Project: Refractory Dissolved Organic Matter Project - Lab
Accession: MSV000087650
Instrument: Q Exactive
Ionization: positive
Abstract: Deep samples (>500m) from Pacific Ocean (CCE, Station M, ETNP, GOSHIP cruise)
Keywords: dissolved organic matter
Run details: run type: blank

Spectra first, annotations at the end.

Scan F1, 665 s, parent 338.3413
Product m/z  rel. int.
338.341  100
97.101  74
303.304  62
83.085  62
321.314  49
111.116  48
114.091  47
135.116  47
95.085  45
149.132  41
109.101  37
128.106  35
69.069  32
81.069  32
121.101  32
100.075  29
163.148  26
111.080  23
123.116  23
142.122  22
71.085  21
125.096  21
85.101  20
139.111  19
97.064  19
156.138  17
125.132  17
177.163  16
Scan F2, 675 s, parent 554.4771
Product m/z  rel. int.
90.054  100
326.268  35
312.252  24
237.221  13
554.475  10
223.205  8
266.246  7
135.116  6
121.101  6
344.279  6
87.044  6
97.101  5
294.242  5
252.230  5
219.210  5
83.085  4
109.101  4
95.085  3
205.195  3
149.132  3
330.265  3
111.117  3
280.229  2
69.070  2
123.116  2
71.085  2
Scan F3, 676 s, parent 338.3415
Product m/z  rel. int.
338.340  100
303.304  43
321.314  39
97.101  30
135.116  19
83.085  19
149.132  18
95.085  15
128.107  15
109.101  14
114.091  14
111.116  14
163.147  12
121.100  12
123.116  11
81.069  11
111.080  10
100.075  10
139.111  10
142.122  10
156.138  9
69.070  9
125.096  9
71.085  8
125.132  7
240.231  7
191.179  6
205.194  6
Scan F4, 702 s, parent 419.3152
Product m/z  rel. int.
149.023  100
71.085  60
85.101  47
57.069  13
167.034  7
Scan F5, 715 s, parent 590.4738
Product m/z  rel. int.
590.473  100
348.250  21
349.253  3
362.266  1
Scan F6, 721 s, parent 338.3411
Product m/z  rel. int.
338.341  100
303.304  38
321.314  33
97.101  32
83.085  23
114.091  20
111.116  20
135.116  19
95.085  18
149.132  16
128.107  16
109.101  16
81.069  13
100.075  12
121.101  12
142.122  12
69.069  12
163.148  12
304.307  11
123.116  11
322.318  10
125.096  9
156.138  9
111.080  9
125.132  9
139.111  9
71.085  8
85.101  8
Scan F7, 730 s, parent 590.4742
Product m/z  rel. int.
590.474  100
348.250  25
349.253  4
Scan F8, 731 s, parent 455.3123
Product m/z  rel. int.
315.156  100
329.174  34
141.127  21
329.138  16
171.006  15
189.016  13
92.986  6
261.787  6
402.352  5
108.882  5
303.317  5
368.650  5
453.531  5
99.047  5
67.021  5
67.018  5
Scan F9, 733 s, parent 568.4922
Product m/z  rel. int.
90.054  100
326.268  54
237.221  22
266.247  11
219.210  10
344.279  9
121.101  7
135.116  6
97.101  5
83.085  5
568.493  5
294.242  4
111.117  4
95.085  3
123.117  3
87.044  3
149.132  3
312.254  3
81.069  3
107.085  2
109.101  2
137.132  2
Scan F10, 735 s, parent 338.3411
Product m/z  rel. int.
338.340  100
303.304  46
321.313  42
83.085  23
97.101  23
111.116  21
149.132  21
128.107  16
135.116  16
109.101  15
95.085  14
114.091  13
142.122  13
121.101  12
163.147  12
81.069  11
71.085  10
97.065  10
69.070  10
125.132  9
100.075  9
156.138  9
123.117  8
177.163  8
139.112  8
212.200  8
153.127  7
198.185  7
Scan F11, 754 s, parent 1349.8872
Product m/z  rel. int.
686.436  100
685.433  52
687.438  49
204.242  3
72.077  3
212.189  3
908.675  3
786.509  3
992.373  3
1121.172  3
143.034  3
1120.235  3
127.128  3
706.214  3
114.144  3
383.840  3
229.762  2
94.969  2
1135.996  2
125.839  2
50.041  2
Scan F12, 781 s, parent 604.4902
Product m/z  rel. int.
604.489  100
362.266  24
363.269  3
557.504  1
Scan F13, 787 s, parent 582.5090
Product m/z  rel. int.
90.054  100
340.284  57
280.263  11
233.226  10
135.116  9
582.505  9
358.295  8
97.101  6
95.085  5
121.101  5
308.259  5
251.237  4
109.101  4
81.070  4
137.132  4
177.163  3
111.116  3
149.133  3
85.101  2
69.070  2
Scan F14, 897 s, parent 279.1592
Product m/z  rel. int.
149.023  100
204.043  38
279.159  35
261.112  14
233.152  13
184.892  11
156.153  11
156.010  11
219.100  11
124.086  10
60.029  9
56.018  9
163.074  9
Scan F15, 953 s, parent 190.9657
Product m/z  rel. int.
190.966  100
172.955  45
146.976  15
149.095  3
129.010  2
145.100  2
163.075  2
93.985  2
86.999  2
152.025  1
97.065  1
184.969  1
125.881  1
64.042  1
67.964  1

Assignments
F1 (338.3413): Likely formula C22H43NO ([M+H]+, ion C22H44NO+). Class: Fatty Acyls.
Peak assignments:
69.069 C5H9+
71.085 C5H11+
81.069 C6H9+
83.085 C6H11+
85.101 C6H13+
95.085 C7H11+
97.064 C6H9O+
97.101 C7H13+
100.075 C5H10NO+
109.101 C8H13+
111.080 C7H11O+
111.116 C8H15+
114.091 C6H12NO+
121.101 C9H13+
123.116 C9H15+
125.096 C8H13O+
125.132 C9H17+
128.106 C7H14NO+
135.116 C10H15+
139.111 C9H15O+
142.122 C8H16NO+
149.132 C11H17+
156.138 C9H18NO+
163.148 C12H19+
177.163 C13H21+
303.304 C22H39+
321.314 C22H41O+
338.341 precursor
F2 (554.4771): Composition C33H64NO5+; not identified further. Class: Carboxylic acids and derivatives. Confidence 1.00.
Peak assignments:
83.085 C6H11+
87.044 C4H7O2+
90.054 C3H8NO2+
97.101 C7H13+
121.101 C9H13+
135.116 C10H15+
219.210 C16H27+
223.205 C15H27O+
237.221 C16H29O+
252.230 C16H30NO+
266.246 C17H32NO+
294.242 C18H32NO2+
312.252 C18H34NO3+
326.268 C19H36NO3+
344.279 C19H38NO4+
554.475 precursor
F3 (338.3415): Likely formula C22H43NO ([M+H]+, ion C22H44NO+). Class: Fatty Acyls. Confidence 1.00.
Peak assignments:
69.070 C5H9+
71.085 C5H11+
81.069 C6H9+
83.085 C6H11+
95.085 C7H11+
97.101 C7H13+
100.075 C5H10NO+
109.101 C8H13+
111.080 C7H11O+
111.116 C8H15+
114.091 C6H12NO+
121.100 C9H13+
123.116 C9H15+
125.096 C8H13O+
125.132 C9H17+
128.107 C7H14NO+
135.116 C10H15+
139.111 C9H15O+
142.122 C8H16NO+
149.132 C11H17+
156.138 C9H18NO+
163.147 C12H19+
240.231 C15H30NO+
303.304 C22H39+
321.314 C22H41O+
338.340 precursor
F4 (419.3152): Ion C26H43O4+; neutral C26H42O4, RDBE 6; structure open.
Peak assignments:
57.069 C4H9+
71.085 C5H11+
85.101 C6H13+
149.023 C8H5O3+
167.034 C8H7O4+
F5 (590.4738): Likely formula C34H65NO5 ([M+Na]+, ion C34H65NNaO5+). Class: Carboxylic acids and derivatives.
Peak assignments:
348.250 C19H35NNaO3+
590.473 precursor
Possible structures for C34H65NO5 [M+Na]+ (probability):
CC(C)CCCCCCCCCCCC(=O)OC(CCCCCCCCCCCC(C)C)CC(=O)NCC(=O)O, p=0.30
NAGly 15:0/17:0, CCCCCCCCCCCCCCC(=O)OC(CCCCCCCC)CCCCCCCC(=O)NCC(=O)O, p=0.19
CCCCCCCCCCCCCCC(CC(=O)NCC(=O)O)OC(=O)CCCCCCCCCCCC(C)C, p=0.06
other, p=0.45
F6 (338.3411): Likely formula C22H43NO ([M+H]+, ion C22H44NO+). Class: Fatty Acyls.
Peak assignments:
69.069 C5H9+
71.085 C5H11+
81.069 C6H9+
83.085 C6H11+
85.101 C6H13+
95.085 C7H11+
97.101 C7H13+
100.075 C5H10NO+
109.101 C8H13+
111.080 C7H11O+
111.116 C8H15+
114.091 C6H12NO+
121.101 C9H13+
123.116 C9H15+
125.096 C8H13O+
125.132 C9H17+
128.107 C7H14NO+
135.116 C10H15+
139.111 C9H15O+
142.122 C8H16NO+
149.132 C11H17+
156.138 C9H18NO+
163.148 C12H19+
303.304 C22H39+
321.314 C22H41O+
338.341 precursor
F7 (590.4742): Likely formula C34H65NO5 ([M+Na]+, ion C34H65NNaO5+). Class: Carboxylic acids and derivatives.
Peak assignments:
348.250 C19H35NNaO3+
590.474 precursor
Possible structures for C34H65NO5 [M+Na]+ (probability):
CC(C)CCCCCCCCCCCC(=O)OC(CCCCCCCCCCCC(C)C)CC(=O)NCC(=O)O, p=0.49
NAGly 15:0/17:0, CCCCCCCCCCCCCCC(=O)OC(CCCCCCCC)CCCCCCCC(=O)NCC(=O)O, p=0.16
CCCCCCCCCCCCCCC(CC(=O)NCC(=O)O)OC(=O)CCCCCCCCCCCC(C)C, p=0.05
other, p=0.30
F8 (455.3123): No confident match or formula.
F9 (568.4922): Composition C34H66NO5+; not identified further. Class: Carboxylic acids and derivatives.
Peak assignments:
83.085 C6H11+
90.054 C3H8NO2+
97.101 C7H13+
121.101 C9H13+
135.116 C10H15+
219.210 C16H27+
237.221 C16H29O+
266.247 C17H32NO+
326.268 C19H36NO3+
344.279 C19H38NO4+
568.493 precursor
F10 (338.3411): Likely formula C22H43NO ([M+H]+, ion C22H44NO+). Class: Fatty Acyls.
Peak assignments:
69.070 C5H9+
71.085 C5H11+
81.069 C6H9+
83.085 C6H11+
95.085 C7H11+
97.065 C6H9O+
97.101 C7H13+
100.075 C5H10NO+
109.101 C8H13+
111.116 C8H15+
114.091 C6H12NO+
121.101 C9H13+
123.117 C9H15+
125.132 C9H17+
128.107 C7H14NO+
135.116 C10H15+
139.112 C9H15O+
142.122 C8H16NO+
149.132 C11H17+
153.127 C10H17O+
156.138 C9H18NO+
163.147 C12H19+
177.163 C13H21+
198.185 C12H24NO+
212.200 C13H26NO+
303.304 C22H39+
321.313 C22H41O+
338.340 precursor
F11 (1349.8872): No annotation.
F12 (604.4902): Likely formula C35H67NO5 ([M+Na]+, ion C35H67NNaO5+). Class: Carboxylic acids and derivatives. This ion alone may not settle the call.
Peak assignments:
362.266 C20H37NNaO3+
604.489 precursor
F13 (582.5090): Likely formula C35H67NO5 ([M+H]+, ion C35H68NO5+). Class: Carboxylic acids and derivatives. Confidence 0.97.
Peak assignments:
90.054 C3H8NO2+
95.085 C7H11+
97.101 C7H13+
121.101 C9H13+
135.116 C10H15+
233.226 C17H29+
251.237 C17H31O+
340.284 C20H38NO3+
582.505 precursor
Possible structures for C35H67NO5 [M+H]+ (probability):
COC(=O)CNC(=O)CC(CCCCCCCCCCCC(C)C)OC(=O)CCCCCCCCCCCC(C)C (in silico), p=0.20
other, p=0.80
F14 (279.1592): Composition C16H23O4+; not identified further. Class: Benzene and substituted derivatives.
Peak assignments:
149.023 C8H5O3+
163.074 C10H11O2+
233.152 C15H21O2+
279.159 precursor
F15 (190.9657): Likely formula C7H4Cl2O2 ([M+H]+, ion C7H5Cl2O2+). Class: Benzene and substituted derivatives.
Peak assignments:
146.976 C6H5Cl2+
172.955 C7H3Cl2O+
190.966 precursor
Possible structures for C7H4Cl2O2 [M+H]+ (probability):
2,4-Dichlorobenzoic acid, O=C(O)c1ccc(Cl)cc1Cl, p=0.20
2,6-dichlorobenzoic acid, O=C(O)c1c(Cl)cccc1Cl, p=0.10
2,5-dichlorobenzoic acid, O=C(O)c1cc(Cl)ccc1Cl, p=0.09
3,4-dichlorobenzoic acid, O=C(O)c1ccc(Cl)c(Cl)c1, p=0.05
2,3-dichlorobenzoic acid, O=C(O)c1cccc(Cl)c1Cl, p=0.05
other, p=0.51
